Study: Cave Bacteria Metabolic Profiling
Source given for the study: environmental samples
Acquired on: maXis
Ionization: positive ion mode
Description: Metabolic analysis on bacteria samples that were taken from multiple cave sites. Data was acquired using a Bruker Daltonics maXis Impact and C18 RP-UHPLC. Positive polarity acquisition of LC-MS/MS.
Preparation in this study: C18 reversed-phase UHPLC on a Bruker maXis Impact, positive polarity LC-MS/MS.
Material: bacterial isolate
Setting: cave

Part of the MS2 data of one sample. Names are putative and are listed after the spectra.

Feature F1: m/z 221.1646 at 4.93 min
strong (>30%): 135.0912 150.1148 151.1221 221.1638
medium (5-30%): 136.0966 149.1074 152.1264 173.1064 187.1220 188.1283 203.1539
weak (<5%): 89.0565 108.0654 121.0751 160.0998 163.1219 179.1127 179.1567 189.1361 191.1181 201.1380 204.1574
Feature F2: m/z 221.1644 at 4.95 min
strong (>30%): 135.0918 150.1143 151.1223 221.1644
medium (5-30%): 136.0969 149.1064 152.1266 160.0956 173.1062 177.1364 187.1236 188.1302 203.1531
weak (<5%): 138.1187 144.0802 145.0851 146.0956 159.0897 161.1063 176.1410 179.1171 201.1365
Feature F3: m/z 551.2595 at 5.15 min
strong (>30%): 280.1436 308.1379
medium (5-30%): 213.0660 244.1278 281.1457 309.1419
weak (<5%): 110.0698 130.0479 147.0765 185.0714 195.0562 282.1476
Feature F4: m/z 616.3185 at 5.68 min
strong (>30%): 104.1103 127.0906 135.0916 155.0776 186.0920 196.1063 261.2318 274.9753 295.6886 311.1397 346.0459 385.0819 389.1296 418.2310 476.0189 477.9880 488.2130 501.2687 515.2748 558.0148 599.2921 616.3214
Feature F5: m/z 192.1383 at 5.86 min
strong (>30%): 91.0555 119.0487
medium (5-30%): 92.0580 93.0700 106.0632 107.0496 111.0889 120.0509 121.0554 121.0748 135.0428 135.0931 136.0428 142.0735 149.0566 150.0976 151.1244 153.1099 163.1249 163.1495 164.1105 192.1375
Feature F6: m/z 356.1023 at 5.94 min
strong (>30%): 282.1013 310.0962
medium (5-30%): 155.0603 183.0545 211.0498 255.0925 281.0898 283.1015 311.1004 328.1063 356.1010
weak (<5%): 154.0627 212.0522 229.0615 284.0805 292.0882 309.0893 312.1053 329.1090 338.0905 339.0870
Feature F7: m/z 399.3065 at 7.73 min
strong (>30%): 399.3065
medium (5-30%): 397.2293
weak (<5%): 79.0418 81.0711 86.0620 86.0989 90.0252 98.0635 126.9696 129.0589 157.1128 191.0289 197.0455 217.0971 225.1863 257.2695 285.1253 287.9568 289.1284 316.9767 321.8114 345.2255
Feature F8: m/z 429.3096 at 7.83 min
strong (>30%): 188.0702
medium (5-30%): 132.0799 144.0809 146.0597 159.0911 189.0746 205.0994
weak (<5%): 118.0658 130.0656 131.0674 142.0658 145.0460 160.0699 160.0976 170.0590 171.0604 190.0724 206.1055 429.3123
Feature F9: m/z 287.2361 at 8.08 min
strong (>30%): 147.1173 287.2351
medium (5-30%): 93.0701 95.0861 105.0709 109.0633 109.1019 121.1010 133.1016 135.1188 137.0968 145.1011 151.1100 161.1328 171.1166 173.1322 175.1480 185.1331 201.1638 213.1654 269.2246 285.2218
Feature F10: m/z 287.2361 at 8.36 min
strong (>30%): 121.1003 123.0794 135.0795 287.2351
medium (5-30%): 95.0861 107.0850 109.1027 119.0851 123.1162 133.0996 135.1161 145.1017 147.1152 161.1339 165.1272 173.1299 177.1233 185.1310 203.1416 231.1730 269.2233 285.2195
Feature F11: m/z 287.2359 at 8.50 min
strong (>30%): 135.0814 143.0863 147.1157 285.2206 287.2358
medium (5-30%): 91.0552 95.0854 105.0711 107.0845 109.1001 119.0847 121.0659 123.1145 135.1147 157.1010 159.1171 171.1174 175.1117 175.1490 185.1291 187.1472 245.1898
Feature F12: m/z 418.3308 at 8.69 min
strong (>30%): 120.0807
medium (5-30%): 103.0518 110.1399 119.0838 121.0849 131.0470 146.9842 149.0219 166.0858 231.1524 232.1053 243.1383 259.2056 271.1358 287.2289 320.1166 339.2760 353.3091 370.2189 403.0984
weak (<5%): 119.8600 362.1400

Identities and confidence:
F1 (221.1646): Likely formula C13H20N2O ([M+H]+, ion C13H21N2O+). Likely class: Diazines.
Peak assignments: 135.0912: C8H11N2+ loss of C5H10O; 149.1074: C9H13N2+ loss of C4H8O; 151.1221: C9H15N2+ loss of C4H6O; 173.1064: C11H13N2+ loss of C2H8O; 187.1220: C12H15N2+ loss of CH6O; 203.1539: C13H19N2+ loss of H2O; 221.1638: C13H21N2O+ precursor
F2 (221.1644): Likely formula C13H20N2O ([M+H]+, ion C13H21N2O+). Likely class: Diazines.
Peak assignments: 135.0918: C8H11N2+ loss of C5H10O; 149.1064: C9H13N2+ loss of C4H8O; 151.1223: C9H15N2+ loss of C4H6O; 161.1063: C10H13N2+ loss of C3H8O; 173.1062: C11H13N2+ loss of C2H8O; 179.1171: C10H15N2O+ loss of C3H6; 187.1236: C12H15N2+ loss of CH6O; 203.1531: C13H19N2+ loss of H2O; 221.1644: C13H21N2O+ precursor
F3 (551.2595): Likely formula C28H34N6O6 ([M+H]+, ion C28H35N6O6+). Likely class: Carboxylic acids and derivatives.
Peak assignments: 147.0765: C5H11N2O3+; 185.0714: C11H9N2O+; 213.0660: C12H9N2O2+
F4 (616.3185): No confident match or formula.
F5 (192.1383): Ion formula C12H18NO+; adduct and structure open. Estimated probability 0.99.
Peak assignments: 91.0555: C7H7+ loss of C5H11NO; 93.0700: C7H9+ loss of C5H9NO; 107.0496: C7H7O+ loss of C5H11N; 119.0487: C8H7O+ loss of C4H11N; 192.1375: C12H18NO+ precursor
F6 (356.1023): Likely formula C21H13N3O3 ([M+H]+, ion C21H14N3O3+).
Peak assignments: 155.0603: C10H7N2+; 183.0545: C11H7N2O+ loss of C10H7NO2; 211.0498: C12H7N2O2+ loss of C9H7NO; 255.0925: C18H11N2+ loss of C3H3NO3; 282.1013: C19H12N3+ loss of C2H2O3; 284.0805: C18H10N3O+ loss of C3H4O2; 310.0962: C20H12N3O+ loss of CH2O2; 328.1063: C20H14N3O2+ loss of CO; 356.1010: C21H14N3O3+ precursor
Chance of each structure for C21H13N3O3 [M+H]+: Pityriacitrin B, O=C(O)c1cc2c([nH]c3ccccc32)c(C(=O)c2c[nH]c3ccccc23)n1 (0.43); O=C(O)c1cc2c([nH]c3ccccc32)c(=O)c(-c2c[nH]c3ccccc23)n1 (0.10); none of these (0.47)
F7 (399.3065): Not annotated.
F8 (429.3096): Likely formula C26H40N2O3 ([M+H]+, ion C26H41N2O3+). Likely class: Carboxylic acids and derivatives. Estimated probability 0.97.
Peak assignments: 130.0656: C9H8N+; 132.0799: C9H10N+; 144.0809: C10H10N+; 146.0597: C9H8NO+; 159.0911: C10H11N2+; 188.0702: C11H10NO2+; 429.3123: C26H41N2O3+ precursor
Chance of each structure for C26H40N2O3 [M+H]+: 3-(1H-indol-3-yl)-2-(pentadecanoylamino)propanoic acid, CCCCCCCCCCCCCCC(=O)NC(Cc1c[nH]c2ccccc12)C(=O)O (in silico) (0.12); none of these (0.88)
F9 (287.2361): Ion formula C20H31O+; adduct and structure open. Estimated probability 1.00.
Peak assignments: 93.0701: C7H9+ loss of C13H22O; 95.0861: C7H11+ loss of C13H20O; 105.0709: C8H9+ loss of C12H22O; 109.0633: C7H9O+ loss of C13H22; 109.1019: C8H13+ loss of C12H18O; 121.1010: C9H13+ loss of C11H18O; 133.1016: C10H13+ loss of C10H18O; 135.1188: C10H15+ loss of C10H16O; 137.0968: C9H13O+ loss of C11H18; 145.1011: C11H13+ loss of C9H18O; 147.1173: C11H15+ loss of C9H16O; 151.1100: C10H15O+ loss of C10H16; 161.1328: C12H17+ loss of C8H14O; 171.1166: C13H15+ loss of C7H16O; 173.1322: C13H17+ loss of C7H14O; 175.1480: C13H19+ loss of C7H12O; 185.1331: C14H17+ loss of C6H14O; 201.1638: C15H21+ loss of C5H10O; 213.1654: C16H21+ loss of C4H10O; 269.2246: C20H29+ loss of H2O; 287.2351: C20H31O+ precursor
F10 (287.2361): Ion formula C20H31O+; adduct and structure open.
Peak assignments: 95.0861: C7H11+ loss of C13H20O; 107.0850: C8H11+ loss of C12H20O; 109.1027: C8H13+ loss of C12H18O; 119.0851: C9H11+ loss of C11H20O; 121.1003: C9H13+ loss of C11H18O; 123.0794: C8H11O+ loss of C12H20; 123.1162: C9H15+ loss of C11H16O; 133.0996: C10H13+ loss of C10H18O; 135.0795: C9H11O+ loss of C11H20; 135.1161: C10H15+ loss of C10H16O; 145.1017: C11H13+ loss of C9H18O; 147.1152: C11H15+ loss of C9H16O; 161.1339: C12H17+ loss of C8H14O; 165.1272: C11H17O+ loss of C9H14; 185.1310: C14H17+ loss of C6H14O; 203.1416: C14H19O+ loss of C6H12; 231.1730: C16H23O+ loss of C4H8; 287.2351: C20H31O+ precursor
F11 (287.2359): Ion formula C20H31O+; adduct and structure open. Estimated probability 0.98.
Peak assignments: 91.0552: C7H7+ loss of C13H24O; 95.0854: C7H11+ loss of C13H20O; 105.0711: C8H9+ loss of C12H22O; 107.0845: C8H11+ loss of C12H20O; 109.1001: C8H13+ loss of C12H18O; 119.0847: C9H11+ loss of C11H20O; 121.0659: C8H9O+ loss of C12H22; 135.0814: C9H11O+ loss of C11H20; 143.0863: C11H11+ loss of C9H20O; 147.1157: C11H15+ loss of C9H16O; 157.1010: C12H13+ loss of C8H18O; 159.1171: C12H15+ loss of C8H16O; 171.1174: C13H15+ loss of C7H16O; 175.1117: C12H15O+ loss of C8H16; 175.1490: C13H19+ loss of C7H12O; 187.1472: C14H19+ loss of C6H12O; 245.1898: C17H25O+ loss of C3H6; 287.2358: C20H31O+ precursor
F12 (418.3308): Likely formula C26H43NO3 ([M+H]+, ion C26H44NO3+). Likely class: Carboxylic acids and derivatives.
Peak assignments: 119.0838: C9H11+; 120.0807: C8H10N+; 149.0219: C8H5O3+; 166.0858: C9H12NO2+; 259.2056: C18H27O+ loss of C8H17NO2
